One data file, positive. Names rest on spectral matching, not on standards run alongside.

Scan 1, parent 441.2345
441.2344 = 14 C20H33N4O7+ precursor, 327.1744 = 7, 326.1711 = 41 C15H24N3O5+, 245.1131 = 9 C10H17N2O5+, 228.1063 = 8, 227.1027 = 75 C10H15N2O4+, 209.0924 = 5 C10H13N2O3+, 198.1326 = 6, 197.1290 = 54 C10H17N2O2+, 170.1370 = 10, 169.1337 = 100 C9H17N2O+, 116.0708 = 32 C5H10NO2+, 72.0810 = 7 C4H10N+, 70.0654 = 87 C4H8N+
ID: Likely formula C20H32N4O7 ([M+H]+, ion C20H33N4O7+). Class: Polypeptides. Confidence 0.98. RT 138 s.
Possible structures for C20H32N4O7 [M+H]+ (probability): CC(C)C(NC(=O)C1CCCN1)C(=O)NC(CCC(=O)O)C(=O)N1CCCC1C(=O)O (in silico) (22%); something else (78%)

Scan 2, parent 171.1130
171.1129 = 52 C8H15N2O2+ precursor, 150.0142 = 16, 148.9772 = 18, 148.0190 = 21, 132.1023 = 22 C6H14NO2+ (loss of C2HN), 130.0866 = 63 C6H12NO2+ (loss of C2H3N), 130.0503 = 68, 126.0917 = 41 C7H12NO+ (loss of CH3NO), 114.0916 = 27 C6H12NO+ (loss of C2H3NO), 89.0710 = 28 C3H9N2O+ (loss of C5H6O), 86.0965 = 100 C5H12N+ (loss of C3H3NO2), 84.0445 = 47 C4H6NO+ (loss of C4H9NO), 74.0239 = 94 C2H4NO2+ (loss of C6H11N), 72.0447 = 16 C3H6NO+ (loss of C5H9NO)
ID: Composition C8H15N2O2+; not identified further. Confidence 0.91. RT 141 s.

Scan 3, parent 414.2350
245.1331 = 10, 244.1292 = 100 C10H18N3O4+, 227.1027 = 8 C10H15N2O4+, 147.0767 = 37 C5H11N2O3+, 143.1182 = 11 C7H15N2O+, 130.0503 = 7 C5H8NO3+, 86.0965 = 8 C5H12N+, 70.0654 = 40 C4H8N+
ID: Likely formula C18H31N5O6 ([M+H]+, ion C18H32N5O6+). Confidence 1.00. RT 144 s.
Possible structures for C18H31N5O6 [M+H]+ (probability): CC(C)CC(NC(=O)CN)C(=O)N1CCCC1C(=O)NC(CCC(N)=O)C(=O)O (in silico) (6%); CCC(C)C(NC(=O)CN)C(=O)N1CCCC1C(=O)NC(CCC(N)=O)C(=O)O (in silico) (5%); something else (89%)

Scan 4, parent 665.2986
415.1466 = 24, 346.1241 = 16, 217.0820 = 98 C8H13N2O5+, 201.1240 = 16 C9H17N2O3+, 199.0721 = 27, 189.0874 = 100 C7H13N2O4+, 173.1287 = 36 C8H17N2O2+, 171.0766 = 33 C7H11N2O3+, 154.0500 = 25 C7H8NO3+, 126.0553 = 16 C6H8NO2+, 102.0551 = 29 C4H8NO2+, 86.0965 = 80 C5H12N+, 84.0445 = 14 C4H6NO+, 60.0448 = 26 C2H6NO+
ID: Likely formula C26H44N6O14 ([M+H]+, ion C26H45N6O14+). Class: Polypeptides. Confidence 0.95. RT 146 s.

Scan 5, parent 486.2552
486.2552 = 13 C21H36N5O8+ precursor, 318.1294 = 10 C12H20N3O7+, 259.0920 = 7 C10H15N2O6+, 226.1189 = 22 C10H16N3O3+, 148.0606 = 9 C5H10NO4+, 130.0505 = 9 C5H8NO3+, 129.1026 = 31 C6H13N2O+, 115.0867 = 10 C5H11N2O+, 86.0966 = 33 C5H12N+, 86.0602 = 11 C4H8NO+, 84.0809 = 81 C5H10N+, 84.0445 = 10 C4H6NO+, 72.0812 = 8 C4H10N+, 70.0654 = 100 C4H8N+
ID: Likely formula C21H35N5O8 ([M+H]+, ion C21H36N5O8+). Confidence 0.92. RT 147 s.

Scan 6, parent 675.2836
333.1487 = 14, 332.1453 = 86, 314.1349 = 4 C13H20N3O6+, 245.0769 = 16 C9H13N2O6+, 235.0925 = 24 C8H15N2O6+, 227.0662 = 11 C9H11N2O5+, 217.0820 = 8 C8H13N2O5+, 199.0720 = 7 C8H11N2O4+, 185.0926 = 31 C8H13N2O3+, 157.0972 = 21 C7H13N2O2+, 148.0608 = 7 C5H10NO4+, 116.0709 = 7 C5H10NO2+, 72.0810 = 23 C4H10N+, 70.0654 = 100 C4H8N+
ID: Composition C27H43N6O14+; not identified further. Confidence 0.92. RT 153 s.

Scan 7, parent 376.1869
376.1872 = 2 C19H26N3O5+ precursor, 279.1339 = 7 C14H19N2O4+ (loss of C5H7NO), 262.1270 = 4, 261.1234 = 30 C14H17N2O3+, 234.1320 = 9, 233.1285 = 65 C13H17N2O2+, 136.0761 = 21 C8H10NO+, 116.0708 = 24 C5H10NO2+, 71.0688 = 4, 70.0654 = 100 C4H8N+
ID: Likely formula C19H25N3O5 ([M+H]+, ion C19H26N3O5+). Confidence 1.00. RT 157 s.
Possible structures for C19H25N3O5 [M+H]+ (probability): Pro-Tyr-Pro, O=C(NC(Cc1ccc(O)cc1)C(=O)N1CCCC1C(=O)O)C1CCCN1 (46%); Tyr-Pro-Pro, NC(Cc1ccc(O)cc1)C(=O)N1CCCC1C(=O)N1CCCC1C(=O)O (6%); something else (48%)

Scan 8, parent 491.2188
263.0696 = 12, 247.1284 = 4 C10H19N2O5+, 246.0433 = 8 C9H12NO5S+, 230.1583 = 13, 229.1547 = 100 C11H21N2O3+, 183.1496 = 5 C10H19N2O+, 183.0486 = 4, 182.0453 = 51 C8H8NO4+, 171.0766 = 9 C7H11N2O3+, 164.0342 = 4 C8H6NO3+, 154.0501 = 3, 101.0235 = 6 C4H5O3+, 86.0966 = 5 C5H12N+, 70.0654 = 51 C4H8N+
ID: Composition C20H35N4O8S+; not identified further. Class: Polypeptides. Confidence 1.00. RT 158 s.

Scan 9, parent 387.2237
241.0311 = 5, 230.1581 = 12, 229.1548 = 91 C11H21N2O3+, 183.1499 = 5 C10H19N2O+, 159.0765 = 7 C6H11N2O3+, 131.0820 = 6 C5H11N2O2+, 129.1025 = 16 C6H13N2O+, 116.0708 = 4 C5H10NO2+, 102.0549 = 7 C4H8NO2+, 86.0965 = 44 C5H12N+, 84.0808 = 26 C5H10N+, 84.0445 = 7 C4H6NO+, 72.0811 = 20 C4H10N+, 70.0654 = 100 C4H8N+
ID: Likely formula C17H30N4O6 ([M+H]+, ion C17H31N4O6+). Class: Polypeptides. Confidence 0.99. RT 160 s.

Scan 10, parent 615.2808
615.2808 = 5 C26H43N6O9S+ precursor, 369.1768 = 8 C16H25N4O6+, 351.1663 = 6, 248.1147 = 12, 247.1111 = 100, 240.1343 = 11 C11H18N3O3+, 222.1237 = 13 C11H16N3O2+, 209.0924 = 9 C10H13N2O3+, 195.1134 = 6 C10H15N2O2+, 181.0974 = 9 C9H13N2O2+, 150.0585 = 22 C5H12NO2S+, 129.1025 = 32 C6H13N2O+, 84.0809 = 15 C5H10N+, 70.0654 = 99 C4H8N+
ID: Likely formula C26H42N6O9S ([M+H]+, ion C26H43N6O9S+). Confidence 0.97. RT 161 s.
Possible structures for C26H42N6O9S [M+H]+ (probability): CSCCC(NC(=O)C1CCCN1C(=O)C(CCC(=O)O)NC(=O)C(CCCCN)NC(=O)C1CCC(=O)N1)C(=O)O (in silico) (21%); something else (79%)

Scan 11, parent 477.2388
249.0907 = 29, 229.1549 = 100 C11H21N2O3+, 214.0538 = 33 C9H12NO3S+, 168.0657 = 17 C8H10NO3+, 157.0973 = 17 C7H13N2O2+, 151.0631 = 26 C8H9NO2+•, 150.0552 = 30 C8H8NO2+, 110.0716 = 7 C5H8N3+, 86.0966 = 14 C5H12N+, 84.0810 = 7 C5H10N+, 74.0603 = 14 C3H8NO+, 72.0810 = 7 C4H10N+, 70.0655 = 93 C4H8N+, 69.0338 = 25 C4H5O+
ID: Likely formula C20H36N4O7S ([M+H]+, ion C20H37N4O7S+). Confidence 0.96. RT 166 s.

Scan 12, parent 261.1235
261.1234 = 100 C14H17N2O3+ precursor, 233.1286 = 12 C13H17N2O2+ (loss of CO), 188.1076 = 5 C12H14NO+ (loss of C2H3NO2), 155.0817 = 18 C7H11N2O2+ (piece *C1N=C(O)C2CCCN2C1=O), 154.0741 = 8, 147.0443 = 8 C9H7O2+, 137.0794 = 5, 136.0762 = 73 C8H10NO+ tyrosine immonium, 113.0710 = 3 C5H9N2O+, 107.0493 = 32 C7H7O+ hydroxybenzyl, 98.0601 = 5 C5H8NO+, 86.0966 = 5, 71.0688 = 3, 70.0654 = 80 C4H8N+ pyrrolinium (proline/pyrrolidine immonium)
ID: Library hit: cyclo(tyrosyl-prolyl); C14H16N2O3; [M+H]+; O=C1C(Cc2ccc(O)cc2)N=C(O)C2CCCN12. RT 171 s.

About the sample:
Species: Staphylococcus aureus
MS platform: Q Exactive
Preparation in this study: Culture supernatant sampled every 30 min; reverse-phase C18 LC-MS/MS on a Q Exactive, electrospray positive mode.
Study design: Exometabolomics of Staphylococcus aureus USA300 grown in two media, RPMI with 10% LB and cation-adjusted Mueller-Hinton broth.
Sample: method: C18 reverse phase, positive ESI, Q Exactive; strain: USA300; material: culture supernatant; time: 190 min; medium: RPMI + 10% LB
Study: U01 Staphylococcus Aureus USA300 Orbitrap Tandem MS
